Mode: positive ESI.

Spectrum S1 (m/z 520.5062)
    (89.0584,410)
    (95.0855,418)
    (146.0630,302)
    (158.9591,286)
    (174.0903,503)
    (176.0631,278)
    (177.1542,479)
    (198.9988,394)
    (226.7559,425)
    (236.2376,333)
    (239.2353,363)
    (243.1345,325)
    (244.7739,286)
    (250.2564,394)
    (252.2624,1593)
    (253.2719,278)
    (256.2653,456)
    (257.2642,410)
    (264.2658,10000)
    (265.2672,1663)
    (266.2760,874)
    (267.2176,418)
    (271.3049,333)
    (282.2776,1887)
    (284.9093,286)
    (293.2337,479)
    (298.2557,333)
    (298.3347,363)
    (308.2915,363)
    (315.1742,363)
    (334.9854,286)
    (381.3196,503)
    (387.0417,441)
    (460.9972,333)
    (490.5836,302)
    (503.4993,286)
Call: Fragments are those of a ceramide. Mass fits Cer 18:1;O2/16:0, C34H67NO3, as [M+H-H2O]+. Double-bond positions are not determined. RT 758 s.
Peaks:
  95.0855: C7H11+
  264.2658: C18H34N+
  282.2776: C18H36NO+

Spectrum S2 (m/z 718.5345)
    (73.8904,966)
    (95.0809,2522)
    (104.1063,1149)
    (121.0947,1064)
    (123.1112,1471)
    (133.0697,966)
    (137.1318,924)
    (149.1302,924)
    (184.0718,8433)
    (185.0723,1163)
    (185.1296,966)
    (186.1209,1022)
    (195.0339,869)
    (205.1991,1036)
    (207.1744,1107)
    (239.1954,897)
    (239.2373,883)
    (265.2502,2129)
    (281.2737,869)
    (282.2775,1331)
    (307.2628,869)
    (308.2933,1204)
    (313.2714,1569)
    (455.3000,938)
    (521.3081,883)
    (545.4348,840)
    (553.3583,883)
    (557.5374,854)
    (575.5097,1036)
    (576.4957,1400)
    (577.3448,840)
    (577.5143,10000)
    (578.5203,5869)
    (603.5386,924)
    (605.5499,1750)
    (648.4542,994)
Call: Composition C39H77NO8P+; not identified further. (p = 0.98). RT 632 s.
Peaks:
  104.1063: C5H14NO+
  137.1318: C10H17+
  207.1744: C14H23O+
  239.2373: C16H31O+
  265.2502: C18H33O+
  282.2775: C18H36NO+
  307.2628: C20H35O2+
  308.2933: C20H38NO+
  313.2714: C19H37O3+
  576.4957: C36H66NO4+
  577.5143: C37H69O4+
  578.5203: C33H73NO4P+
  648.4542: C34H67NO8P+ (loss of C5H10)

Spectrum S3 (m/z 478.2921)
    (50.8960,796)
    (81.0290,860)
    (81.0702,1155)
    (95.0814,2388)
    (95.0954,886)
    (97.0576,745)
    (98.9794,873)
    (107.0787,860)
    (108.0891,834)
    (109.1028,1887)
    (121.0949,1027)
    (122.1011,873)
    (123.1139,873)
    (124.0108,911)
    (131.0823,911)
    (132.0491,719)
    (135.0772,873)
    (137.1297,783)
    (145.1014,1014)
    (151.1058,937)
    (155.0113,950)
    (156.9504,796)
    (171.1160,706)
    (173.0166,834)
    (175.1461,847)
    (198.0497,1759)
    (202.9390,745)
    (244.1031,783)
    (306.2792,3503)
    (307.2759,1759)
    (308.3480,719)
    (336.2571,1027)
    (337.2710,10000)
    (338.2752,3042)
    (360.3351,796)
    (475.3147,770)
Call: Level 3: LPE 18:2 | C23H44NO7P | [M+H]+. RT 390 s.
Peaks:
  81.0702: C6H9+
  145.1014: C11H13+
  171.1160: C13H15+
  175.1461: C13H19+
  306.2792: C20H36NO+
  337.2710: C21H37O3+

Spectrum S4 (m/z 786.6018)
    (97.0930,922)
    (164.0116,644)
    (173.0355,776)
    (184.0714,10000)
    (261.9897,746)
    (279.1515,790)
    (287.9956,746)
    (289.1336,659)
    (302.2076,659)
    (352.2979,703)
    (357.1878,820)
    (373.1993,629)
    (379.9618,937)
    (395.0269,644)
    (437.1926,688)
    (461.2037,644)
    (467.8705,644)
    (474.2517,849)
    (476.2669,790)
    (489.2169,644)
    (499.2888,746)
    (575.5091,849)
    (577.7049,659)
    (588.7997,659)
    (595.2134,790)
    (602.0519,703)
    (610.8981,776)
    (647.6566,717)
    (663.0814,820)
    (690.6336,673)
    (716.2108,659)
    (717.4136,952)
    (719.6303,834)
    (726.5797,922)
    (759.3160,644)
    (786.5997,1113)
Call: PC 36:2, C44H84NO8P, [M+H]+; phosphatidylcholine by its class-specific fragments. RT 380 s.
Peaks:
  173.0355: C7H10O3P+
  690.6336: C44H84NO4+ (loss of HO4P)
  726.5797: C42H81NO6P+ (loss of C2H4O2)
  786.5997: C44H85NO8P+ (precursor)

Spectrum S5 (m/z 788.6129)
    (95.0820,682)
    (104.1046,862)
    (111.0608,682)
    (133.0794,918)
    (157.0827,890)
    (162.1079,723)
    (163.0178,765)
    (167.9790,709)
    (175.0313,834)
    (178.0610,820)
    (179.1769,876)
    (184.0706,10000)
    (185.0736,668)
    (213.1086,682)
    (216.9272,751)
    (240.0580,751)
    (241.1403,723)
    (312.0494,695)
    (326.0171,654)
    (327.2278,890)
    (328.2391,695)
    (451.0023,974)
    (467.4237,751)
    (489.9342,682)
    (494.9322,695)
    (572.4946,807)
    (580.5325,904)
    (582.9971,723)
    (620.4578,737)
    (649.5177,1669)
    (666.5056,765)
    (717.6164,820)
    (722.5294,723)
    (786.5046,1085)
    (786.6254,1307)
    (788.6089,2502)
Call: PC 36:1, C44H86NO8P, [M+H]+; phosphatidylcholine by its class-specific fragments. RT 739 s.
Peaks:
  178.0610: C6H13NO3P+
  620.4578: C33H67NO7P+
  649.5177: C36H74O7P+
  666.5056: C35H73NO8P+
  788.6089: C44H87NO8P+ (precursor)

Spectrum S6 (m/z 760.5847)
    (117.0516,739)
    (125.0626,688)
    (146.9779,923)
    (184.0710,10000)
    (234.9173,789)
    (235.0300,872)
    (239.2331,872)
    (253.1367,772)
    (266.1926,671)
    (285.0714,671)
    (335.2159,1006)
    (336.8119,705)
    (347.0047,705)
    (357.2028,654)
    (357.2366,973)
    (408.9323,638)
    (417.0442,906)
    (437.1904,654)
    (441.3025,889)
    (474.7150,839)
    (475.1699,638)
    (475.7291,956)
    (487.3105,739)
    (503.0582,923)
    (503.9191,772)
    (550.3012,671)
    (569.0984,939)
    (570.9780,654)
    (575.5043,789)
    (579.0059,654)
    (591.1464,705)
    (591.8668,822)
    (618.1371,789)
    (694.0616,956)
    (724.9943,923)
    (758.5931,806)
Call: Composition C42H83NO8P+; not identified further. Class: Glycerophospholipids. (p = 0.96). RT 359 s.
Peaks:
  357.2366: C16H38O6P+

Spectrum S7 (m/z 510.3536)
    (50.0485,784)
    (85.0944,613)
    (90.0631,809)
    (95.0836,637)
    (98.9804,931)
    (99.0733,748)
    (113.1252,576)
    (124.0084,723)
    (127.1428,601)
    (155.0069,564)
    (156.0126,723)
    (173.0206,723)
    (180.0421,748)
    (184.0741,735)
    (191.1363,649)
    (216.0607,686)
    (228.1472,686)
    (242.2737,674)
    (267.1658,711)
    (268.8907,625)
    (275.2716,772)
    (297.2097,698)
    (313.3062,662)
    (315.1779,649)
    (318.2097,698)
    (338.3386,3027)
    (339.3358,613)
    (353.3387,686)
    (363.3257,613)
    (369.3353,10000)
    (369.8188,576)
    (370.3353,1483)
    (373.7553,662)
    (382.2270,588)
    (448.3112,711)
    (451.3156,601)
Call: Composition C25H53NO7P+; not identified further. Class: Glycerophospholipids. (p = 0.99). RT 484 s.
Peaks:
  173.0206: C3H10O6P+
  180.0421: C5H11NO4P+
  216.0607: C5H15NO6P+
  275.2716: C20H35+
  338.3386: C22H44NO+
  353.3387: C23H45O2+
  363.3257: C24H43O2+
  369.3353: C23H45O3+
  451.3156: C23H48O6P+ (loss of C2H5NO)

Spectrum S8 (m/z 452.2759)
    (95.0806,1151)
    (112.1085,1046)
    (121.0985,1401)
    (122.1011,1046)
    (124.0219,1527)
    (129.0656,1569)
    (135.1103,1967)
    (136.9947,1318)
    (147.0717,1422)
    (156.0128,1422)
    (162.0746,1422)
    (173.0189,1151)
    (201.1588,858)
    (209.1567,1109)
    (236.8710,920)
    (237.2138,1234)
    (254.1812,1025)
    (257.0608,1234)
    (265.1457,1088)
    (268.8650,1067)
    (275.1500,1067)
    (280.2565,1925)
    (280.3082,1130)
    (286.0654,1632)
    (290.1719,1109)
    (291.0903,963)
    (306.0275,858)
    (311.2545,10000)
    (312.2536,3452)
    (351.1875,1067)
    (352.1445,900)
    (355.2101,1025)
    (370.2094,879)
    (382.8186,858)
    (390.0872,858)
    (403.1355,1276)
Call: lysophosphatidylethanolamine; LPE 16:1; C21H42NO7P; [M+H]+. RT 377 s.
Peaks:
  162.0746: C6H12NO4+
  173.0189: C3H10O6P+
  311.2545: C19H35O3+
  312.2536: C18H34NO3+

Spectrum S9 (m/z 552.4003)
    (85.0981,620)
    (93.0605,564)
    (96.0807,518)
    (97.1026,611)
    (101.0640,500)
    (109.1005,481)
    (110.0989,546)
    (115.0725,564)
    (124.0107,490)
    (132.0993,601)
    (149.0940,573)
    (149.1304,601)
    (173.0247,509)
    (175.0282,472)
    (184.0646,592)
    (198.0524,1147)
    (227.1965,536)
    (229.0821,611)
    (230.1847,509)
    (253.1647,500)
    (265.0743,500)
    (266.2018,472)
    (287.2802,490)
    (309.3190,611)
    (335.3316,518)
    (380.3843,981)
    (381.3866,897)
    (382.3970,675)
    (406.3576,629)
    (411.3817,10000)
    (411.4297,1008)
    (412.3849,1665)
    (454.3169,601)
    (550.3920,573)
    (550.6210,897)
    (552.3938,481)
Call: lysophosphatidylethanolamine; LPE 23:0; C28H58NO7P; [M+H]+. RT 561 s.
Peaks:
  96.0807: C6H10N+
  109.1005: C8H13+
  198.0524: C5H13NO5P+
  229.0821: C7H18O6P+
  335.3316: C23H43O+
  380.3843: C25H50NO+
  411.3817: C26H51O3+

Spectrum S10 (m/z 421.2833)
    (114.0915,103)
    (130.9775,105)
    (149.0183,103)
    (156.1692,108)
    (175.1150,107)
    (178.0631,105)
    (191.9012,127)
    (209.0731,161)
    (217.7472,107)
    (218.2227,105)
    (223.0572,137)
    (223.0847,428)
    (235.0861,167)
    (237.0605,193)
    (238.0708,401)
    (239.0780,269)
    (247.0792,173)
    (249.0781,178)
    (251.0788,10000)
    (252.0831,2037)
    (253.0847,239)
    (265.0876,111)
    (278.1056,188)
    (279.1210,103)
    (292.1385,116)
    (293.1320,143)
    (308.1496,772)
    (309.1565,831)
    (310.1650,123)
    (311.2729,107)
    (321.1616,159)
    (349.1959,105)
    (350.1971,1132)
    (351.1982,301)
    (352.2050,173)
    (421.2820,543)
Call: C27H37N2O2+; most likely C27H36N2O2 as [M+H]+. No structure assigned. Class: Anthracenes. (p = 0.96). RT 622 s.
Candidates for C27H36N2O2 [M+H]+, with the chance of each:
  0.10 1-(2-ethylhexylamino)-4-(pentylamino)anthracene-9,10-dione, CCCCCNc1ccc(NCC(CC)CCCC)c2c1C(=O)c1ccccc1C2=O
  0.09 CCCCCCCCNc1ccc(NCCCCC)c2c1C(=O)c1ccccc1C2=O (in silico)
  0.09 CCCCC(CC)CNc1ccc(NCCC(C)C)c2c1C(=O)c1ccccc1C2=O
  0.72 not listed
Peaks:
  223.0847: C14H11N2O+
  251.0788: C15H11N2O2+
  309.1565: C19H21N2O2+
  421.2820: C27H37N2O2+ (precursor)

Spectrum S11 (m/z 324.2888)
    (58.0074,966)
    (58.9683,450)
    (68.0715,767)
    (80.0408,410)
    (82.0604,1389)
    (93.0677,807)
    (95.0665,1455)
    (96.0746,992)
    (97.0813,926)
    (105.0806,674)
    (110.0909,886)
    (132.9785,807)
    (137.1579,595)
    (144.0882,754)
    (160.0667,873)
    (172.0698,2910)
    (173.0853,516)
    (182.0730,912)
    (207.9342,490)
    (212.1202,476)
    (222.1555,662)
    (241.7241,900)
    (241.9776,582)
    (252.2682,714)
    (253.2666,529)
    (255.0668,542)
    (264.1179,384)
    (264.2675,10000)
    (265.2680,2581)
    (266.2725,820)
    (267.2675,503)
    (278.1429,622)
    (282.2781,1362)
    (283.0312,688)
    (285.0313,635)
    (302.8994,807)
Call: Composition C20H38NO2+; not identified further. Class: Sphingolipids. (p = 0.94). RT 442 s.
Peaks:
  252.2682: C17H34N+ (loss of C3H4O2)
  264.2675: C18H34N+ (loss of C2H4O2)
  267.2675: C18H35O+ (loss of C2H3NO)
  282.2781: C18H36NO+ (loss of C2H2O)

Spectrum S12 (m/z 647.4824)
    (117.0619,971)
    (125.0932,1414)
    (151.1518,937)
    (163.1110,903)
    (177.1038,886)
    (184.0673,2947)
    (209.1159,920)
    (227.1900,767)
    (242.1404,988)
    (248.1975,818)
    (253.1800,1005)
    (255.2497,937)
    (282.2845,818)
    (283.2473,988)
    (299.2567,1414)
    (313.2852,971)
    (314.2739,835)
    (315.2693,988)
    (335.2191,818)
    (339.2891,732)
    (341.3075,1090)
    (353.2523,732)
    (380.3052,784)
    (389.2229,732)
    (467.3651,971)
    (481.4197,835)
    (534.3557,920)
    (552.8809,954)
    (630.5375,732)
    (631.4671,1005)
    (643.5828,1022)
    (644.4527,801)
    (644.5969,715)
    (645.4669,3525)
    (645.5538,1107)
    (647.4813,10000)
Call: Unknown. RT 613 s.

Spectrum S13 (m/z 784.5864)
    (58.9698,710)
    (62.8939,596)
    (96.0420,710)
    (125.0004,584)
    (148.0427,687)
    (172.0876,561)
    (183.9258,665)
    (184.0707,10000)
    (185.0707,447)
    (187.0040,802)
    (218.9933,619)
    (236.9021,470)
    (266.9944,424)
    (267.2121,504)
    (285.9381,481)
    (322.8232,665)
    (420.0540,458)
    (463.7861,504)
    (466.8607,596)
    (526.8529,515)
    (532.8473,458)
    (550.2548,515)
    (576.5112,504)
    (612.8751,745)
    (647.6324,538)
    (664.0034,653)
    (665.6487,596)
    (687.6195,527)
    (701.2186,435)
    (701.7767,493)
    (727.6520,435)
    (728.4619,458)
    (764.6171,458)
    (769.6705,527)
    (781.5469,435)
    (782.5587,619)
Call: Composition C44H83NO8P+; not identified further. Class: Glycerophospholipids. (p = 0.97). RT 805 s.
Peaks:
  125.0004: C2H6O4P+
  267.2121: C20H27+
  576.5112: C33H71NO4P+
  647.6324: C43H83O3+

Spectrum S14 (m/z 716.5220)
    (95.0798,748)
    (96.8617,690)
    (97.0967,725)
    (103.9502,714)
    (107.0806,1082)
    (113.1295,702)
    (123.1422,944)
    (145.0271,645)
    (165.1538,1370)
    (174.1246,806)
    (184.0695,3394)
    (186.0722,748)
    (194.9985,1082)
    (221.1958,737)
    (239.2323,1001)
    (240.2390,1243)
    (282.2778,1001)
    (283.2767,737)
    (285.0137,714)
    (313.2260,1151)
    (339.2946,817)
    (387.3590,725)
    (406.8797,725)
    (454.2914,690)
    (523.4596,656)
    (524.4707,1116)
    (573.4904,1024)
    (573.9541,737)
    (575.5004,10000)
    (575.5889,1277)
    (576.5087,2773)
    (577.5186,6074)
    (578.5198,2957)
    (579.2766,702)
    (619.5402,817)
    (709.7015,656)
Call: Composition C39H75NO8P+; not identified further. Class: Glycerophospholipids. (p = 0.98). RT 476 s.
Peaks:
  145.0271: C9H5O2+
  282.2778: C18H36NO+
  387.3590: C27H47O+
  454.2914: C21H45NO7P+
  573.4904: C37H65O4+
  575.5004: C37H67O4+
  576.5087: C33H71NO4P+
  577.5186: C37H69O4+

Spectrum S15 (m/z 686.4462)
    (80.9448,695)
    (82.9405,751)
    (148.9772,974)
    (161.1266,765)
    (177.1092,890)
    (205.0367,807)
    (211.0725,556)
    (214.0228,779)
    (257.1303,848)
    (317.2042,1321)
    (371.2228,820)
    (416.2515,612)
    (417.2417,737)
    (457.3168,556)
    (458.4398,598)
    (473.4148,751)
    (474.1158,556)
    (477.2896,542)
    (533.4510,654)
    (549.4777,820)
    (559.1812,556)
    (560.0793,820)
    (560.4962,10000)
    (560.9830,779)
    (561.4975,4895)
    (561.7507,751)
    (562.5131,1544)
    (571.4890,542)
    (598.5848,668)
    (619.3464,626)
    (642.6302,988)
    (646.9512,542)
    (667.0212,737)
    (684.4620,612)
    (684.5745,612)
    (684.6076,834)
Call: No annotation. RT 762 s.

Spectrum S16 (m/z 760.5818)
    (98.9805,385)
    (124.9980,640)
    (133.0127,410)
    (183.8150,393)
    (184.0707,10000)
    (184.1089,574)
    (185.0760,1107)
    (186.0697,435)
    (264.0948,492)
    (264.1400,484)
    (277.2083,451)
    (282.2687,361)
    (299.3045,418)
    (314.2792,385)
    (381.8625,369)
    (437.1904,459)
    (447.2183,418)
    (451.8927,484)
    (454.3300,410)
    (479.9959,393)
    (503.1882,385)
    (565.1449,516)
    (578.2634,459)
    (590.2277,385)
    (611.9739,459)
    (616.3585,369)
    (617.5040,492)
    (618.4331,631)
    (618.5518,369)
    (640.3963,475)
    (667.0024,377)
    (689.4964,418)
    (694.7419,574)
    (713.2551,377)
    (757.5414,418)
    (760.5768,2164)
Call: Lipid: PC 34:1 (C42H82NO8P, [M+H]+). RT 407 s.
Peaks:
  133.0127: C4H5O5+
  184.1089: C6H19NO3P+
  454.3300: C22H49NO6P+
  617.5040: C39H70O3P+
  760.5768: C42H83NO8P+ (precursor)

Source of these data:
Organism listed for the study: Homo sapiens
Acquired on: maXis
Preparation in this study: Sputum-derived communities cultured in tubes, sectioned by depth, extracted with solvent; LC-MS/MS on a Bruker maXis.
This injection: material: sputum culture section
Study: 3D WinCF Tubes
